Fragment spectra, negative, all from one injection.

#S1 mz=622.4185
88.040 7.76 C3H6NO2-
115.088 1.95 C5H11N2O-
154.099 2.62 C7H12N3O-
159.077 2.48 C6H11N2O3-
172.109 3.35 C7H14N3O2-
193.135 3.50 C11H17N2O-
210.161 2.04 C11H20N3O-
228.172 4.52 C11H22N3O2-
267.182 1.80
285.192 2.61
309.193 2.43 C15H25N4O3-
327.204 17.10 C15H27N4O4-
341.220 4.57 C16H29N4O4-
348.266 3.90 C20H34N3O2-
366.276 2.61 C20H36N3O3-
410.241 3.54 C19H32N5O5-
497.371 5.53 C26H49N4O5-
622.419 100.00 precursor
Call: C32H56N5O7-; most likely C32H57N5O7 as [M-H]-. No structure assigned. Likely class: Peptidomimetics.

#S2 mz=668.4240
88.040 4.29 C3H6NO2-
327.204 11.79 C15H27N4O4-
341.220 4.36 C16H29N4O4-
497.372 5.66 C26H49N4O5-
622.419 100.00 C32H56N5O7- (loss of CH2O2)
Call: The ion is C33H58N5O9-.

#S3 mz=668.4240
129.067 5.04 C5H9N2O2-
193.135 6.44 C11H17N2O-
228.172 5.75 C11H22N3O2-
323.209 9.30 C16H27N4O3-
341.220 48.73 C16H29N4O4-
497.371 18.44
622.419 100.00 C32H56N5O7- (loss of CH2O2)
Call: The ion is C33H58N5O9-. Likely class: Peptidomimetics.

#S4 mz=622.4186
88.040 3.32 C3H6NO2-
129.067 4.55 C5H9N2O2-
193.135 8.15 C11H17N2O-
210.161 4.74 C11H20N3O-
228.172 6.96 C11H22N3O2-
267.182 3.41 C13H23N4O2-
285.193 4.21 C13H25N4O3-
299.173 2.40 C13H23N4O4-
323.209 6.88 C16H27N4O3-
341.220 54.74 C16H29N4O4-
410.241 3.68 C19H32N5O5-
497.371 16.26 C26H49N4O5-
622.419 100.00 precursor
Call: C32H56N5O7-; most likely C32H57N5O7 as [M-H]-. No structure assigned. Likely class: Peptidomimetics.

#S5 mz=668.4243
327.204 12.83
341.219 5.28
410.243 4.43
497.371 7.46 C26H49N4O5-
622.419 100.00 C32H56N5O7- (loss of CH2O2)
Call: The ion is C33H58N5O9-. Likely class: Peptidomimetics.

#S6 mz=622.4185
73.041 5.76 C2H5N2O-
88.040 27.27 C3H6NO2-
98.025 3.54 C4H4NO2-
115.088 14.29 C5H11N2O-
129.103 5.74 C6H13N2O-
154.099 8.62 C7H12N3O-
159.078 4.04 C6H11N2O3-
172.109 3.42 C7H14N3O2-
193.135 7.83 C11H17N2O-
210.161 14.01 C11H20N3O-
228.172 12.27 C11H22N3O2-
267.182 4.82
327.204 29.49 C15H27N4O4-
341.220 16.87 C16H29N4O4-
366.277 4.14 C20H36N3O3-
410.242 5.96 C19H32N5O5-
497.371 6.17 C26H49N4O5-
622.419 100.00 precursor
Call: C32H56N5O7-; most likely C32H57N5O7 as [M-H]-. No structure assigned. Likely class: Peptidomimetics.

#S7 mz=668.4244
327.204 10.90 C15H27N4O4-
497.371 6.54
622.419 100.00 C32H56N5O7- (loss of CH2O2)
Call: The ion is C33H58N5O9-. Likely class: Peptidomimetics.

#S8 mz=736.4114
68.996 29.15 CH2NaO2-
112.986 100.00 C2H2NaO4-
736.413 18.14 precursor
Call: The ion is C34H59N5NaO11-. This ion alone may not settle the call.

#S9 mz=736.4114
68.995 28.49 CH2NaO2-
112.986 100.00 C2H2NaO4-
736.413 13.77 precursor
Call: The ion is C34H59N5NaO11-. This ion alone may not settle the call.

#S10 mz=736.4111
68.996 28.66 CH2NaO2-
112.986 100.00 C2H2NaO4-
736.412 16.59 precursor
Call: The ion is C34H59N5NaO11-. This ion alone may not settle the call.

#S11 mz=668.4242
88.041 20.24 C3H6NO2-
98.025 4.02 C4H4NO2-
115.088 10.05 C5H11N2O-
129.103 5.11 C6H13N2O-
154.099 5.70 C7H12N3O-
193.135 6.59 C11H17N2O-
210.162 13.67 C11H20N3O-
228.172 11.13 C11H22N3O2-
267.182 5.39
327.204 19.87 C15H27N4O4-
341.220 7.89 C16H29N4O4-
410.240 4.60
497.371 15.14
622.419 100.00 C32H56N5O7- (loss of CH2O2)
Call: The ion is C33H58N5O9-. Likely class: Peptidomimetics.

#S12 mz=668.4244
73.041 4.07 C2H5N2O-
88.040 16.98 C3H6NO2-
115.088 8.79 C5H11N2O-
129.104 5.10 C6H13N2O-
154.098 6.68 C7H12N3O-
159.077 4.11 C6H11N2O3-
193.135 7.31 C11H17N2O-
209.138 5.30
210.161 11.55 C11H20N3O-
228.172 11.60 C11H22N3O2-
267.182 5.69
327.204 22.75 C15H27N4O4-
341.219 7.90
410.241 6.05 C19H32N5O5-
497.371 12.16 C26H49N4O5-
622.419 100.00 C32H56N5O7- (loss of CH2O2)
Call: The ion is C33H58N5O9-. Likely class: Peptidomimetics.
